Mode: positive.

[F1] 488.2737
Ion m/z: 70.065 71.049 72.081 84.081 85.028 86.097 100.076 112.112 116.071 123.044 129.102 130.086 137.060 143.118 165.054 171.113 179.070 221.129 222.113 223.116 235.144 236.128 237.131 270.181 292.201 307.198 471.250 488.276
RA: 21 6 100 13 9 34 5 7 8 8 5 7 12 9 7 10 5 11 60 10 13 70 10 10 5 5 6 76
ann: [C4H8N+] [C4H7O+] [C4H10N+] [C5H10N+] [C4H5O2+] [C5H12N+] [C5H10NO+] [C7H14N+] [C5H10NO2+] [C7H7O2+] [C6H13N2O+] [C6H12NO2+] [C8H9O2+] [C7H15N2O+] [C9H9O3+] [C8H15N2O2+] [C10H11O3+] [C12H17N2O2+] [C12H16NO3+] - [C13H19N2O2+] [C13H18NO3+] - [C13H24N3O3+] [C16H26N3O2+] - [C26H35N2O6+] [precursor]
Call: Composition C26H38N3O6+; not identified further. Likely class: Phenols. Elutes at 132 s.

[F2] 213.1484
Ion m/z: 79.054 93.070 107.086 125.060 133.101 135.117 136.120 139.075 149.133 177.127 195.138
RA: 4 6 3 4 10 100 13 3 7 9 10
ann: [C6H7+] [C7H9+] - - [C10H13+] [C10H15+] - - [C11H17+] [C12H17O+] [C12H19O2+]
Call: Composition C12H21O3+; not identified further. Elutes at 136 s.

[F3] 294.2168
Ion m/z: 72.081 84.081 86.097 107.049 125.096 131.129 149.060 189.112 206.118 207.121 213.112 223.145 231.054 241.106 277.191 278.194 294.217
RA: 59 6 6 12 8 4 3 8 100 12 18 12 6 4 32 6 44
ann: [C4H10N+] [C5H10N+] [C5H12N+] [C7H7O+] [C8H13O+] - - - [C12H16NO2+] - - [C12H19N2O2+] - - [C16H25N2O2+] - [precursor]
Call: Composition C16H28N3O2+; not identified further. Elutes at 139 s.

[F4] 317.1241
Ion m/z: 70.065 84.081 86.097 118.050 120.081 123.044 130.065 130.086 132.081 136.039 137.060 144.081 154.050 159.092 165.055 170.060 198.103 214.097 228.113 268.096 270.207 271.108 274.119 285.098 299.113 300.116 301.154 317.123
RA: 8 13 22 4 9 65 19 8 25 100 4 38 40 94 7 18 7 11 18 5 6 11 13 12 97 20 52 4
ann: [C4H8N+] [C5H10N+] [C5H12N+] [C4H8NO3+] [C8H10N+] [C7H7O2+] [C9H8N+] [C6H12NO2+] [C9H10N+] [C7H6NO2+] [C8H9O2+] [C10H10N+] [C7H8NO3+] [C10H11N2+] [C9H9O3+] [C11H8NO+] [C12H12N3+] [C12H12N3O+] [C13H14N3O+] - - - [C14H16N3O3+] [C14H13N4O3+] [C15H15N4O3+] - - [precursor]
Call: Formula C15H16N4O4 ([M+H]+), rings plus double bonds: 10. No structure assigned. Elutes at 150 s.

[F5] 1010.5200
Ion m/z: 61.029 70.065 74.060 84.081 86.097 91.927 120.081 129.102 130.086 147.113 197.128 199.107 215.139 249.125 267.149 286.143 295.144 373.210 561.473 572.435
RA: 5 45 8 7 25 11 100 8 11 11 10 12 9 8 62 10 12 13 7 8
ann: [C2H5O2+] [C4H8N+] [C3H8NO+] [C5H10N+] [C5H12N+] - [C8H10N+] [C6H13N2O+] [C6H12NO2+] [C6H15N2O2+] [C10H17N2O2+] [C9H15N2O3+] [C10H19N2O3+] - [C17H19N2O+] - [C18H19N2O2+] - - -
Call: C49H72N9O14+; most likely C49H71N9O14 as [M+H]+. No structure assigned. Likely class: Carboxylic acids and derivatives. Elutes at 152 s.

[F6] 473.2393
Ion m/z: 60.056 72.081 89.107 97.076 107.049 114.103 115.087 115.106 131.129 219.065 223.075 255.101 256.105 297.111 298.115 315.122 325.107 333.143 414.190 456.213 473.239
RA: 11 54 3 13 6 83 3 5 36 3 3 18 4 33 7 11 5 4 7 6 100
ann: - [C4H10N+] - [C5H9N2+] [C7H7O+] [C5H12N3+] - - [C5H15N4+] - - [C16H15O3+] - [C18H17O4+] - [C18H19O5+] [C19H17O5+] [C17H21N2O5+] [C23H28NO6+] [C24H30N3O6+] [precursor]
Call: C24H33N4O6+; most likely C24H32N4O6 as [M+H]+. No structure assigned. Elutes at 153 s.

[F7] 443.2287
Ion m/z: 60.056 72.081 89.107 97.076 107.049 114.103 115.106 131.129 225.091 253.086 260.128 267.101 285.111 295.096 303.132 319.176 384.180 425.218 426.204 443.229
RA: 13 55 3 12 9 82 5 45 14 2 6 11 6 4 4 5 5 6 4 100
ann: - [C4H10N+] - [C5H9N2+] [C7H7O+] [C5H12N3+] - [C5H15N4+] [C15H13O2+] - [C15H18NO3+] [C17H15O3+] [C17H17O4+] - - [C16H23N4O3+] [C22H26NO5+] [C23H29N4O4+] [C23H28N3O5+] [precursor]
Call: C23H31N4O5+; most likely C23H30N4O5 as [M+H]+. No structure assigned. Elutes at 154 s.

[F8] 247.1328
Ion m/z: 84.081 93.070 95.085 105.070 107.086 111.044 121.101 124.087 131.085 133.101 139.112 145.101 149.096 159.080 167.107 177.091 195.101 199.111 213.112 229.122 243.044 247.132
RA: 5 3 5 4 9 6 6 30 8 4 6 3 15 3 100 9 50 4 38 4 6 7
ann: - - [C7H11+] - [C8H11+] [C6H7O2+] [C9H13+] - [C10H11+] [C10H13+] [C9H15O+] - [C10H13O+] - [C10H15O2+] [C11H13O2+] [C11H15O3+] [C14H15O+] - - - [precursor]
Call: Composition C15H19O3+; not identified further. Elutes at 156 s.

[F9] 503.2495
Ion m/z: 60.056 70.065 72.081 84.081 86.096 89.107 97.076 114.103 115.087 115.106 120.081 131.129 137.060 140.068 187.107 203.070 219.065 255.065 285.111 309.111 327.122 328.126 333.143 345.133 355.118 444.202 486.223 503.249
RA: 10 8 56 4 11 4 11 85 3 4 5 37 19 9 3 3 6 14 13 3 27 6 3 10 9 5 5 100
ann: - [C4H8N+] [C4H10N+] [C5H10N+] [C5H12N+] [C4H13N2+] [C5H9N2+] [C5H12N3+] - - [C8H10N+] [C5H15N4+] [C8H9O2+] - - - [C12H11O4+] [C15H11O4+] [C17H17O4+] - [C19H19O5+] - [C17H21N2O5+] [C19H21O6+] [C20H19O6+] [C24H30NO7+] [C25H32N3O7+] [precursor]
Call: C25H35N4O7+; most likely C25H34N4O7 as [M+H]+. No structure assigned. Elutes at 157 s.

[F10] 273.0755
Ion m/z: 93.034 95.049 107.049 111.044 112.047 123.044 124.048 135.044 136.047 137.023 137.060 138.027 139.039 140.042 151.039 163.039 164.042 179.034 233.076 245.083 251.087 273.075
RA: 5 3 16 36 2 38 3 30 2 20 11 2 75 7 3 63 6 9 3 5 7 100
ann: [C6H5O+] [C6H7O+] [C7H7O+] [C6H7O2+] - [C7H7O2+] - [C8H7O2+] - [C7H5O3+] [C8H9O2+] - [C7H7O3+] - [C8H7O3+] [C9H7O3+] - [C9H7O4+] - - - [precursor]
Call: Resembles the [M+H]+ spectrum of Dihydrodaidzein (O=C1c2ccc(O)cc2OCC1c1ccc(O)cc1, m/z 257.0808); the precursor differs by +O. (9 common, 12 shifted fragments) So [M+H]+ of C15H12O5. Probably an extra oxygen (hydroxylated or oxidized form); the site is not known. The link is tentative. Elutes at 165 s.

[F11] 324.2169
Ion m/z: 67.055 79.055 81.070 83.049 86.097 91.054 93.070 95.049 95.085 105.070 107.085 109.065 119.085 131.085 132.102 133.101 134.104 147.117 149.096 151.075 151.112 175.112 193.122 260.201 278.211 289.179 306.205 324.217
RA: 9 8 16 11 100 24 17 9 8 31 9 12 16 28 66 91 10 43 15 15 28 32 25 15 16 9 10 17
ann: [C5H7+] [C6H7+] [C6H9+] [C5H7O+] [C5H12N+] [C7H7+] [C7H9+] [C6H7O+] [C7H11+] [C8H9+] [C8H11+] [C7H9O+] [C9H11+] [C10H11+] [C6H14NO2+] [C10H13+] - [C11H15+] [C10H13O+] [C9H11O2+] [C10H15O+] [C12H15O+] [C12H17O2+] [C17H26NO+] [C17H28NO2+] [C18H25O3+] [C18H28NO3+] [precursor]
Call: Composition C18H30NO4+; not identified further. Likely class: Carboxylic acids and derivatives. Elutes at 168 s.

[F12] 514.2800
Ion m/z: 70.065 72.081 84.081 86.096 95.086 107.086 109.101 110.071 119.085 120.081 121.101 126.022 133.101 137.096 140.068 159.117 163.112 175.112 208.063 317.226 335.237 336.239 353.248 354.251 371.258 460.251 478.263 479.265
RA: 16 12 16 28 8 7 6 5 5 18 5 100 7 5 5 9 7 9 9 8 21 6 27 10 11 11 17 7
ann: [C4H8N+] - - [C5H12N+] [C7H11+] [C8H11+] [C8H13+] - [C9H11+] - [C9H13+] [C2H8NO3S+] [C10H13+] [C9H13O+] - [C12H15+] [C11H15O+] [C12H15O+] [C7H14NO4S+] [C24H29+] [C24H31O+] - [C24H33O2+] - [C24H35O3+] [C26H38NO4S+] [C26H40NO5S+] -
Call: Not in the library, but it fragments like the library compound (CC(CCC(=O)NCCS(=O)(=O)O)C1CCC2C3C=CC4CC(=O)CCC4(C)C3CC(O)C12C) offset by +18.0106 = +H2O. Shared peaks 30, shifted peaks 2. Ion formula C26H44NO7S+. The scaffold is a hypothesis. Elutes at 178 s.

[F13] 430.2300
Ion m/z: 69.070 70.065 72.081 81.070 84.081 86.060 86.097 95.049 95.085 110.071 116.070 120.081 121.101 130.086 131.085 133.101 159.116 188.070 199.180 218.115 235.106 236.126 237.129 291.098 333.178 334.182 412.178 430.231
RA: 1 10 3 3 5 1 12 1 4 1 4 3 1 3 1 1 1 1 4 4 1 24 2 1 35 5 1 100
ann: - [C4H8N+] [C4H10N+] [C6H9+] [C5H10N+] - [C5H12N+] - [C7H11+] [C5H8N3+] [C5H10NO2+] [C8H10N+] - [C6H12NO2+] [C10H11+] - - - [C11H23N2O+] [C11H17NNaO2+] - [C11H19NNaO3+] - - [C16H26N2NaO4+] - - [precursor]
Call: C21H33N3NaO5+; most likely C21H33N3O5 as [M+Na]+. No structure assigned. Elutes at 178 s.

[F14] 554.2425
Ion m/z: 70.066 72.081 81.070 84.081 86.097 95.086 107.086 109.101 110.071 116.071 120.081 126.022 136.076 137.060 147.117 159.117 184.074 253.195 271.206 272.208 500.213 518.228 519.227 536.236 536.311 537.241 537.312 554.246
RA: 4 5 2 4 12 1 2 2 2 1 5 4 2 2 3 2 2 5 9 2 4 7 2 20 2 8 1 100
ann: [C4H8N+] [C4H10N+] [C6H9+] [C5H10N+] [C5H12N+] [C7H11+] [C8H11+] [C8H13+] [C5H8N3+] [C5H10NO2+] [C8H10N+] - - - [C11H15+] [C12H15+] - - - - [C26H24F2N9+] - [C26H28FN8O3+] [C26H28F2N9O2+] - - - [precursor]
Call: Ion C26H30F2N9O3+; neutral C26H29F2N9O3, RDBE 16; structure open. Elutes at 193 s.

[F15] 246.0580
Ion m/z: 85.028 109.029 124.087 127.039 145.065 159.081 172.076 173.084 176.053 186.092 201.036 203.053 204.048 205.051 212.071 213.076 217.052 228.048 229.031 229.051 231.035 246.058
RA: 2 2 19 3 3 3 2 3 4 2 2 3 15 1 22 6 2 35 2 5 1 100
ann: [C4H5O2+] [C6H5O2+] - - [C10H9O+] [C11H11O+] [C11H10NO+] - [C10H10NS+] [C12H12NO+] [C12H9OS+] [C12H11OS+] [C11H10NOS+] - [C13H10NO2+] - - [C13H10NOS+] - - - [precursor]
Call: C13H12NO2S+; most likely C13H11NO2S as [M+H]+. No structure assigned. Elutes at 201 s.

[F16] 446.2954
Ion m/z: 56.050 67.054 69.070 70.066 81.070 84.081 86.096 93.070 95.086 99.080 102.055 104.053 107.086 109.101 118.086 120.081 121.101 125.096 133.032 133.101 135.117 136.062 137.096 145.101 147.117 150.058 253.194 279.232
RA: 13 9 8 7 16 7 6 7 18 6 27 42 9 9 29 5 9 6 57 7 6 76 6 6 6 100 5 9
ann: [C3H6N+] [C5H7+] [C5H9+] [C4H8N+] [C6H9+] [C5H10N+] [C5H12N+] [C7H9+] [C7H11+] [C6H11O+] [C4H8NO2+] [C4H10NS+] [C8H11+] [C8H13+] [C5H12NO2+] [C8H10N+] [C9H13+] [C8H13O+] [C5H9O2S+] [C10H13+] [C10H15+] - [C9H13O+] [C11H13+] [C11H15+] [C5H12NO2S+] - [C18H31O2+]
Call: C23H44NO5S+; most likely C23H43NO5S as [M+H]+. No structure assigned. Likely class: Carboxylic acids and derivatives. Elutes at 202 s.

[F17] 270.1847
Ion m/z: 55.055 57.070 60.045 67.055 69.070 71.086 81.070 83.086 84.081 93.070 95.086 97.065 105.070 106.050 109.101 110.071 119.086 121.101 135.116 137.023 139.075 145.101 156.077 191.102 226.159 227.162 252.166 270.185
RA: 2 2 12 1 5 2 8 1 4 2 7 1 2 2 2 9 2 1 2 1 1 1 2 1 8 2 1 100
ann: [C4H7+] [C4H9+] [C2H6NO+] [C5H7+] [C5H9+] [C5H11+] [C6H9+] [C6H11+] [C5H10N+] [C7H9+] [C7H11+] [C6H9O+] [C8H9+] - [C8H13+] - [C9H11+] [C9H13+] [C10H15+] - - [C11H13+] - - [C16H20N+] - - [precursor]
Call: Composition C18H24NO+; not identified further. Elutes at 211 s.

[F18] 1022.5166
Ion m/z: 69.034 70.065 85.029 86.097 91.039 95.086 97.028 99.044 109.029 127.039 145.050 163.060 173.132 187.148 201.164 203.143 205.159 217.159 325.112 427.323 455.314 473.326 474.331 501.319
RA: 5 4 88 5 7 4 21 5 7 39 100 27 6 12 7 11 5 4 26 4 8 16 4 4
ann: [C4H5O+] - [C4H5O2+] - [C3H7O3+] - [C5H5O2+] [C5H7O2+] [C6H5O2+] [C6H7O3+] [C6H9O4+] [C6H11O5+] [C13H17+] [C14H19+] [C15H21+] [C14H19O+] [C14H21O+] [C15H21O+] [C12H21O10+] [C28H43O3+] [C29H43O4+] [C29H45O5+] - -
Call: C48H80NO22+; most likely C48H76O22 as [M+NH4]+. No structure assigned. Elutes at 219 s.

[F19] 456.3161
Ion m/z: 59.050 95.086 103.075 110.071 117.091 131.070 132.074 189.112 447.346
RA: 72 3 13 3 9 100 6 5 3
ann: [C3H7O+] - [C5H11O2+] - [C6H13O2+] [C6H11O3+] - [C9H17O4+] -
Call: C21H46NO9+; most likely C21H42O9 as [M+NH4]+. No structure assigned. Elutes at 221 s.
Ranked candidates for C21H42O9 [M+NH4]+: CC(O)COC(C)COC(C)COC(C)COC(C)COC(C)COC(C)C(=O)O (in silico) 0.12; other 0.88

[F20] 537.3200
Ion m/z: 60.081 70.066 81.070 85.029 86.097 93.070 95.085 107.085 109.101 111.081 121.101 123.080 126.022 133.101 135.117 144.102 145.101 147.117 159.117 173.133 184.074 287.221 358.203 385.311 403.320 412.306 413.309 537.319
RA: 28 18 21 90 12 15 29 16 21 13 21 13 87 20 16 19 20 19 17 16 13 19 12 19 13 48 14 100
ann: [C3H10N+] [C4H8N+] [C6H9+] [C4H5O2+] [C5H12N+] [C7H9+] [C7H11+] [C8H11+] [C8H13+] [C7H11O+] [C9H13+] [C8H11O+] [C2H8NO3S+] [C10H13+] [C10H15+] [C7H14NO2+] [C11H13+] [C11H15+] [C12H15+] [C13H17+] [C9H12O4+•] [C16H31O4+] - - - [C23H42NO5+] - [precursor]
Call: C25H49N2O8S+; most likely C25H48N2O8S as [M+H]+. No structure assigned. Likely class: Fatty Acyls. Elutes at 224 s.
Ranked candidates for C25H48N2O8S [M+H]+: C[N+](C)(C)CC(CC(=O)[O-])OC(=O)CCCCCCCCCCCCCCC(=O)NCCS(=O)(=O)O (in silico) 0.21; other 0.79

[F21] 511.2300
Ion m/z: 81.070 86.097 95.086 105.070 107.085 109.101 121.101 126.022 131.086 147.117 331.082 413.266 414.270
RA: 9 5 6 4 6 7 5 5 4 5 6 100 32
ann: [C6H9+] - [C7H11+] - [C8H11+] [C8H13+] [C9H13+] - [C10H11+] [C11H15+] [C12H20NaO7S+] [C24H38NaO4+] -
Call: C24H40NaO8S+; most likely C24H40O8S as [M+Na]+. No structure assigned. Likely class: Steroids and steroid derivatives. Elutes at 226 s.

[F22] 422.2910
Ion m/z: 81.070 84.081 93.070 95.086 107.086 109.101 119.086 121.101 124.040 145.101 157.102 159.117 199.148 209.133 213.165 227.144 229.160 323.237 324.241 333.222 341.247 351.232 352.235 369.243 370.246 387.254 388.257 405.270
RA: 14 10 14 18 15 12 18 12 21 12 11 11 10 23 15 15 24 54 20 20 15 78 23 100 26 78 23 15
ann: [C6H9+] - [C7H9+] [C7H11+] [C8H11+] [C8H13+] [C9H11+] [C9H13+] - [C11H13+] [C12H13+] [C12H15+] [C15H19+] [C16H17+] [C16H21+] [C16H19O+] [C16H21O+] [C23H31O+] - [C24H29O+] [C23H33O2+] [C24H31O2+] - [C24H33O3+] - [C24H35O4+] - -
Call: Composition C24H40NO5+; not identified further. Likely class: Steroids and steroid derivatives. Elutes at 229 s.

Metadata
Species: Mus musculus
MS platform: Q Exactive
Preparation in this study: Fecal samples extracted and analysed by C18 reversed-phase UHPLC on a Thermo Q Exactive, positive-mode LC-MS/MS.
Run details: material: feces; method: C18 RP UHPLC, Q Exactive, positive mode; strain: C57BL/6N; medium: regular chow diet; treatment: sleep disruption; time: day 4 of sleep disruption; latitude and longitude as deposited: 42.06 N, 87.67 W
Title: ONR MouseStudy
Keywords: Sleep Disruption
